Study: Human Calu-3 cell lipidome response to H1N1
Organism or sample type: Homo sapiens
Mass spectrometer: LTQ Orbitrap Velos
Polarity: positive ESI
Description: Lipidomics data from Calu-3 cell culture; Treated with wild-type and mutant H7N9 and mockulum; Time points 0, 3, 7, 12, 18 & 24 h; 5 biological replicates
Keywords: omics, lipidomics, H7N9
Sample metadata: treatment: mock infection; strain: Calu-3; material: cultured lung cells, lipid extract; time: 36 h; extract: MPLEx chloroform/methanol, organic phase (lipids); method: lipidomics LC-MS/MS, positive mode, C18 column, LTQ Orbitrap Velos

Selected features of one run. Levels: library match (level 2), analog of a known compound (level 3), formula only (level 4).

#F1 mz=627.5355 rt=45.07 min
Mz:627.5341 rel:100 assignment:C41H71O4+ (precursor),
Mz:95.0857 rel:68 assignment:C7H11+,
Mz:109.1013 rel:40 assignment:C8H13+,
Mz:121.1013 rel:35 assignment:C9H13+,
Mz:93.0700 rel:29 assignment:C7H9+,
Mz:339.2898 rel:29 assignment:C21H39O3+,
Mz:107.0857 rel:28 assignment:C8H11+,
Mz:119.0856 rel:28 assignment:C9H11+,
Mz:135.1168 rel:25 assignment:C10H15+,
Mz:91.0543 rel:22 assignment:C7H7+,
Mz:105.0699 rel:22 assignment:C8H9+,
Mz:133.1011 rel:21 assignment:C10H13+,
Mz:123.1168 rel:21 assignment:C9H15+,
Mz:97.1014 rel:20 assignment:C7H13+,
Mz:147.1172 rel:13 assignment:C11H15+,
Mz:149.1324 rel:13 assignment:C11H17+,
Mz:131.0856 rel:13 assignment:C10H11+,
Mz:145.1014 rel:12 assignment:C11H13+,
Mz:203.1789 rel:10 assignment:C15H23+,
Mz:161.1326 rel:10 assignment:C12H17+,
Mz:265.2530 rel:10 assignment:C18H33O+,
Mz:111.1170 rel:8 assignment:C8H15+,
Mz:159.1168 rel:8 assignment:C12H15+,
Mz:137.1322 rel:8 assignment:C10H17+,
Mz:163.1478 rel:7 assignment:C12H19+,
Mz:205.1950 rel:6 assignment:C15H25+,
Mz:117.0697 rel:6 assignment:C9H9+,
Mz:173.1322 rel:6 assignment:C13H17+,
Mz:189.1637 rel:6 assignment:C14H21+,
Mz:97.0653 rel:6 assignment:C6H9O+,
Mz:151.1484 rel:5 assignment:C11H19+,
Mz:239.2357 rel:5,
Mz:175.1482 rel:5 assignment:C13H19+,
Mz:177.1634 rel:4 assignment:C13H21+,
Mz:187.1483 rel:4 assignment:C14H19+,
Mz:315.2671 rel:4 assignment:C22H35O+
Call: Ion C41H71O4+, likely [M+H-H2O]+ of C41H72O5; structure open. Likely class: Glycerolipids. Confidence 0.96.

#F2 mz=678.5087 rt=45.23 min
Mz:184.0725 rel:100 assignment:C5H15NO4P+,
Mz:365.4359 rel:28,
Mz:422.2737 rel:26,
Mz:623.3690 rel:15,
Mz:536.3661 rel:10,
Mz:660.3071 rel:10,
Mz:173.1653 rel:9,
Mz:265.1105 rel:9,
Mz:512.9709 rel:6
Call: phosphatidylcholine; PC 28:0; C36H72NO8P; [M+H]+.

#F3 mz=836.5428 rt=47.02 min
Mz:184.0728 rel:100,
Mz:651.5331 rel:61,
Mz:341.3048 rel:30 assignment:C21H41O3+,
Mz:95.0858 rel:11 assignment:C7H11+,
Mz:93.0697 rel:9 assignment:C7H9+,
Mz:91.0541 rel:9 assignment:C7H7+,
Mz:133.1013 rel:7 assignment:C10H13+,
Mz:105.0698 rel:7 assignment:C8H9+,
Mz:131.0852 rel:7 assignment:C10H11+,
Mz:119.0860 rel:6 assignment:C9H11+,
Mz:201.1630 rel:6 assignment:C15H21+,
Mz:338.8384 rel:6,
Mz:106.8773 rel:5,
Mz:117.0695 rel:5 assignment:C9H9+,
Mz:630.3492 rel:5,
Mz:207.9993 rel:5,
Mz:370.1996 rel:5 assignment:C15H33NO7P+,
Mz:492.4547 rel:5,
Mz:490.9196 rel:5,
Mz:167.9413 rel:5,
Mz:120.9648 rel:5,
Mz:261.7998 rel:5,
Mz:193.2211 rel:4,
Mz:501.8828 rel:4,
Mz:585.1959 rel:4,
Mz:542.4207 rel:4 assignment:C34H56NO4+,
Mz:258.1553 rel:4,
Mz:786.3913 rel:4,
Mz:145.0990 rel:4,
Mz:736.1027 rel:4,
Mz:736.1460 rel:4
Call: Fragments are those of a phosphatidylserine. Mass fits PS 40:6, C46H78NO10P, as [M+H]+.

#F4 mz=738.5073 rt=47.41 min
Mz:311.2579 rel:100 assignment:C19H35O3+,
Mz:597.4870 rel:88 assignment:C39H65O4+,
Mz:184.0730 rel:45 assignment:C5H15NO4P+,
Mz:640.4429 rel:36,
Mz:95.0856 rel:18 assignment:C7H11+,
Mz:121.1012 rel:17 assignment:C9H13+,
Mz:203.1791 rel:17 assignment:C15H23+,
Mz:119.0855 rel:15 assignment:C9H11+,
Mz:237.2208 rel:15 assignment:C16H29O+,
Mz:135.1168 rel:12 assignment:C10H15+,
Mz:91.0543 rel:11 assignment:C7H7+,
Mz:133.1011 rel:11 assignment:C10H13+,
Mz:330.2791 rel:10 assignment:C22H36NO+,
Mz:109.1013 rel:10 assignment:C8H13+,
Mz:105.0699 rel:9 assignment:C8H9+,
Mz:93.0699 rel:9 assignment:C7H9+,
Mz:107.0856 rel:9 assignment:C8H11+,
Mz:365.2679 rel:8 assignment:C22H37O4+,
Mz:123.1169 rel:7 assignment:C9H15+,
Mz:149.1323 rel:7 assignment:C11H17+,
Mz:97.1012 rel:6 assignment:C7H13+,
Mz:131.0856 rel:6 assignment:C10H11+,
Mz:219.2098 rel:6 assignment:C16H27+,
Mz:147.1167 rel:6 assignment:C11H15+,
Mz:117.0699 rel:5 assignment:C9H9+,
Mz:361.2738 rel:4 assignment:C23H37O3+,
Mz:269.2260 rel:4 assignment:C20H29+,
Mz:137.1326 rel:4 assignment:C10H17+,
Mz:299.1421 rel:4 assignment:C22H19O+,
Mz:97.0648 rel:4,
Mz:280.2624 rel:4,
Mz:157.1011 rel:3,
Mz:171.1170 rel:3,
Mz:111.1169 rel:3,
Mz:185.1322 rel:3,
Mz:145.1012 rel:3
Call: The ion is C41H73NO8P+. Likely class: Glycerophospholipids. Confidence 1.00.

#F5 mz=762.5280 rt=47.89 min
Mz:184.0730 rel:100 assignment:C5H15NO4P+,
Mz:577.5184 rel:28 assignment:C37H69O4+,
Mz:185.0764 rel:12,
Mz:186.0776 rel:4
Call: Ion C40H77NO10P+, likely [M+H]+ of C40H76NO10P; structure open. Likely class: Glycerophospholipids. Confidence 1.00.

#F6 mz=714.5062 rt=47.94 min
Mz:184.0730 rel:100 assignment:C5H15NO4P+,
Mz:573.4871 rel:57 assignment:C37H65O4+,
Mz:95.0856 rel:33 assignment:C7H11+,
Mz:121.1011 rel:20 assignment:C9H13+,
Mz:135.1167 rel:18 assignment:C10H15+,
Mz:109.1012 rel:18 assignment:C8H13+,
Mz:123.1167 rel:15 assignment:C9H15+,
Mz:237.2207 rel:13 assignment:C16H29O+,
Mz:306.2782 rel:11 assignment:C20H36NO+,
Mz:107.0855 rel:11 assignment:C8H11+,
Mz:97.1013 rel:10 assignment:C7H13+,
Mz:149.1324 rel:10 assignment:C11H17+,
Mz:263.2366 rel:10 assignment:C18H31O+,
Mz:93.0700 rel:9 assignment:C7H9+,
Mz:137.1324 rel:9 assignment:C10H17+,
Mz:311.2581 rel:7 assignment:C19H35O3+,
Mz:163.1480 rel:6 assignment:C12H19+,
Mz:337.2737 rel:6 assignment:C21H37O3+,
Mz:133.1010 rel:6 assignment:C10H13+,
Mz:219.2105 rel:5 assignment:C16H27+,
Mz:280.2633 rel:5 assignment:C18H34NO+,
Mz:124.9996 rel:5 assignment:C2H6O4P+,
Mz:111.1168 rel:5 assignment:C8H15+,
Mz:161.1321 rel:4 assignment:C12H17+,
Mz:147.1166 rel:4 assignment:C11H15+,
Mz:153.1274 rel:4,
Mz:175.1478 rel:4,
Mz:91.0544 rel:4,
Mz:119.0853 rel:3
Call: The ion is C39H73NO8P+. Likely class: Glycerophospholipids. Confidence 0.98.

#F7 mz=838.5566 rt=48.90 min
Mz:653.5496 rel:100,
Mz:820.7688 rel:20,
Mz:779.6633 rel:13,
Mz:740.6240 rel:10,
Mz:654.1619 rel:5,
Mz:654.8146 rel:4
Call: Lipid: PS 40:5 (C46H80NO10P, [M+H]+).

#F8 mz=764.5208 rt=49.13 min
Mz:184.0730 rel:100 assignment:C5H15NO4P+,
Mz:623.5029 rel:34 assignment:C41H67O4+,
Mz:337.2736 rel:20 assignment:C21H37O3+,
Mz:666.4586 rel:16,
Mz:339.2890 rel:10 assignment:C21H39O3+,
Mz:95.0856 rel:7 assignment:C7H11+,
Mz:185.0765 rel:6,
Mz:91.0543 rel:5 assignment:C7H7+,
Mz:119.0856 rel:4 assignment:C9H11+,
Mz:203.1792 rel:4,
Mz:121.1013 rel:4,
Mz:105.0700 rel:4,
Mz:109.1013 rel:4,
Mz:133.1011 rel:3,
Mz:135.1170 rel:3
Call: The ion is C43H75NO8P+. Likely class: Glycerophospholipids. Confidence 0.98.

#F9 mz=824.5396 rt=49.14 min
Mz:222.0133 rel:100 assignment:C4H10NNaO6P+,
Mz:120.9661 rel:46,
Mz:124.0369 rel:15 assignment:C4H7NNaO2+,
Mz:184.0730 rel:13,
Mz:603.5333 rel:7,
Mz:102.0550 rel:5 assignment:C4H8NO2+,
Mz:95.0856 rel:5 assignment:C7H11+
Call: Ion C43H80NNaO10P+, likely [M+Na]+ of C43H80NO10P; structure open. Likely class: Glycerophospholipids. Confidence 0.96.
Candidates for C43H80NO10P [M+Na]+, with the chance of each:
CCCCCCCCC=CCCCCCCCC(=O)OCC(COP(=O)(O)OCC(N)C(=O)OC)OC(=O)CCCCCCCC=CCCCCCCCC, p=25%
CCCCCCCCC=CCCCCCCCC(=O)OCC(COP(=O)(O)OCCNCC(=O)O)OC(=O)CCCCCCCC=CCCCCCCCC (in silico), p=5%
other, p=70%

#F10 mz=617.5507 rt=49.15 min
Mz:95.0855 rel:100 assignment:C7H11+,
Mz:617.5500 rel:91 assignment:C40H73O4+ (precursor),
Mz:109.1012 rel:62 assignment:C8H13+,
Mz:123.1167 rel:35 assignment:C9H15+,
Mz:97.1012 rel:31 assignment:C7H13+,
Mz:121.1011 rel:29 assignment:C9H13+,
Mz:135.1166 rel:19 assignment:C10H15+,
Mz:558.3959 rel:17,
Mz:137.1323 rel:17 assignment:C10H17+,
Mz:93.0698 rel:14 assignment:C7H9+,
Mz:107.0855 rel:14 assignment:C8H11+,
Mz:111.1167 rel:14 assignment:C8H15+,
Mz:277.2521 rel:11 assignment:C19H33O+,
Mz:149.1324 rel:10 assignment:C11H17+,
Mz:161.1319 rel:8 assignment:C12H17+,
Mz:175.1479 rel:7 assignment:C13H19+,
Mz:147.1166 rel:7 assignment:C11H15+,
Mz:133.1012 rel:7 assignment:C10H13+,
Mz:163.1482 rel:6 assignment:C12H19+,
Mz:104.1068 rel:6,
Mz:105.0700 rel:5 assignment:C8H9+,
Mz:125.0960 rel:5 assignment:C8H13O+,
Mz:189.1636 rel:5 assignment:C14H21+,
Mz:191.1779 rel:5,
Mz:165.1636 rel:4 assignment:C12H21+,
Mz:119.0850 rel:4 assignment:C9H11+,
Mz:177.1627 rel:4,
Mz:91.0542 rel:4,
Mz:151.1481 rel:4,
Mz:239.2379 rel:4,
Mz:99.0808 rel:4,
Mz:267.2674 rel:3
Call: The ion is C40H73O4+. Likely class: Glycerolipids. Confidence 0.94.

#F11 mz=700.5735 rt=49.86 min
Mz:264.2682 rel:100 assignment:C18H34N+,
Mz:184.0731 rel:12,
Mz:282.2789 rel:12 assignment:C18H36NO+,
Mz:252.2695 rel:10 assignment:C17H34N+,
Mz:520.5072 rel:6 assignment:C34H66NO2+
Call: Fragments are those of a hexosylceramide. Mass fits HexCer 18:1;O2/16:0, C40H77NO8, as [M+H]+.

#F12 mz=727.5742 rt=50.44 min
Mz:668.4979 rel:100 assignment:C36H72NNaO6P+ (C3H9N lost),
Mz:544.5057 rel:62 assignment:C34H67NNaO2+,
Mz:727.5712 rel:22 assignment:C39H81N2NaO6P+ (precursor),
Mz:146.9817 rel:15 assignment:C2H5NaO4P+,
Mz:522.5233 rel:3
Call: Ion C39H81N2NaO6P+, likely [M+Na]+ of C39H81N2O6P; structure open. Likely class: Sphingolipids. Confidence 0.94.

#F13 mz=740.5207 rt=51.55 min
Mz:184.0730 rel:100 assignment:C5H15NO4P+,
Mz:599.5026 rel:68 assignment:C39H67O4+,
Mz:313.2733 rel:62 assignment:C19H37O3+,
Mz:95.0856 rel:10 assignment:C7H11+,
Mz:203.1792 rel:10 assignment:C15H23+,
Mz:119.0855 rel:7 assignment:C9H11+,
Mz:109.1012 rel:7 assignment:C8H13+,
Mz:91.0542 rel:6 assignment:C7H7+,
Mz:239.2366 rel:6 assignment:C16H31O+,
Mz:330.2792 rel:6 assignment:C22H36NO+,
Mz:133.1011 rel:6 assignment:C10H13+,
Mz:105.0699 rel:5 assignment:C8H9+,
Mz:367.2841 rel:4 assignment:C22H39O4+,
Mz:93.0699 rel:4,
Mz:123.1168 rel:4,
Mz:121.1012 rel:4,
Mz:131.0855 rel:3
Call: The ion is C41H75NO8P+. Likely class: Glycerophospholipids. Confidence 1.00.

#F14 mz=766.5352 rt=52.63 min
Mz:184.0730 rel:100 assignment:C5H15NO4P+,
Mz:625.5180 rel:34 assignment:C41H69O4+,
Mz:339.2890 rel:32 assignment:C21H39O3+,
Mz:668.4738 rel:13,
Mz:95.0856 rel:6 assignment:C7H11+,
Mz:203.1791 rel:5 assignment:C15H23+,
Mz:265.2522 rel:5 assignment:C18H33O+,
Mz:119.0855 rel:4 assignment:C9H11+,
Mz:121.1012 rel:4 assignment:C9H13+,
Mz:135.1168 rel:3,
Mz:133.1011 rel:3,
Mz:109.1013 rel:3
Call: The ion is C43H77NO8P+. Likely class: Glycerophospholipids. Confidence 1.00.

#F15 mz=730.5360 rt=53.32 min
Mz:184.0729 rel:100 assignment:C5H15NO4P+,
Mz:589.5178 rel:50 assignment:C38H69O4+,
Mz:266.2838 rel:11 assignment:C18H36N+
Call: The ion is C40H77NO8P+. Likely class: Glycerophospholipids. Confidence 0.99.

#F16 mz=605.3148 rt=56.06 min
Mz:279.1140 rel:100 assignment:C15H20O3P+,
Mz:271.2050 rel:59 assignment:C19H27O+,
Mz:335.1767 rel:46 assignment:C19H28O3P+,
Mz:605.3138 rel:44 assignment:C33H51O6P2+ (precursor),
Mz:215.1424 rel:29 assignment:C15H19O+,
Mz:223.0514 rel:24 assignment:C11H12O3P+,
Mz:297.1244 rel:14,
Mz:213.1633 rel:12 assignment:C16H21+,
Mz:159.0800 rel:11 assignment:C11H11O+,
Mz:243.1741 rel:10 assignment:C17H23O+,
Mz:343.0854 rel:9,
Mz:95.0856 rel:8,
Mz:241.0620 rel:8,
Mz:193.0409 rel:7,
Mz:109.1012 rel:6,
Mz:361.0945 rel:6,
Mz:121.1011 rel:6,
Mz:493.1888 rel:5,
Mz:549.2499 rel:4,
Mz:147.1167 rel:4,
Mz:225.0667 rel:4,
Mz:417.1588 rel:4,
Mz:399.1493 rel:4,
Mz:197.1317 rel:3,
Mz:215.0830 rel:3,
Mz:281.1303 rel:3,
Mz:437.1252 rel:3
Call: C33H50O6P2, [M+H]+: Bis (2,4-di-tert-butylphenyl) pentaerythritol diphosphite or an isomer (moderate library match). CC(C)(C)c1ccc(OP2OCC3(CO2)COP(Oc2ccc(C(C)(C)C)cc2C(C)(C)C)OC3)c(C(C)(C)C)c1

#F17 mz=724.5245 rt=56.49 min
Mz:184.0731 rel:100,
Mz:681.4819 rel:68 assignment:C37H71NaO7P+ (C2H5N lost),
Mz:164.0083 rel:49 assignment:C2H8NNaO4P+,
Mz:186.0775 rel:41,
Mz:185.0768 rel:40,
Mz:724.5234 rel:20 assignment:C39H76NNaO7P+ (precursor),
Mz:120.9662 rel:19,
Mz:561.5236 rel:19,
Mz:583.5052 rel:15 assignment:C37H68NaO3+,
Mz:279.2683 rel:14 assignment:C19H35O+,
Mz:441.2373 rel:10 assignment:C21H39NaO6P+,
Mz:187.0809 rel:8,
Mz:145.9978 rel:5 assignment:C2H6NNaO3P+,
Mz:386.2432 rel:4,
Mz:361.2735 rel:3,
Mz:121.1010 rel:3
Call: The ion is C39H76NNaO7P+. Likely class: Glycerophospholipids. Confidence 0.96.

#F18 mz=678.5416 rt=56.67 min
Mz:537.5231 rel:100 assignment:C35H69O3+,
Mz:184.0730 rel:97 assignment:C5H15NO4P+,
Mz:314.2763 rel:42,
Mz:315.2801 rel:31,
Mz:313.2728 rel:28 assignment:C19H37O3+,
Mz:282.2787 rel:28 assignment:C18H36NO+,
Mz:239.2366 rel:14 assignment:C16H31O+,
Mz:95.0856 rel:14 assignment:C7H11+,
Mz:109.1010 rel:12 assignment:C8H13+,
Mz:133.0851 rel:10,
Mz:247.2059 rel:8 assignment:C17H27O+,
Mz:123.1169 rel:7 assignment:C9H15+,
Mz:428.9181 rel:7,
Mz:104.1071 rel:6 assignment:C5H14NO+,
Mz:212.8670 rel:6,
Mz:365.9312 rel:5,
Mz:93.0844 rel:5,
Mz:188.9049 rel:5,
Mz:595.9441 rel:5,
Mz:147.0814 rel:5 assignment:C10H11O+,
Mz:101.8611 rel:5,
Mz:266.1870 rel:5 assignment:C12H29NO3P+,
Mz:196.1702 rel:5 assignment:C12H22NO+,
Mz:100.9422 rel:5,
Mz:150.9759 rel:4,
Mz:211.1770 rel:4
Call: The ion is C37H77NO7P+. Likely class: Glycerophospholipids. Confidence 0.99.
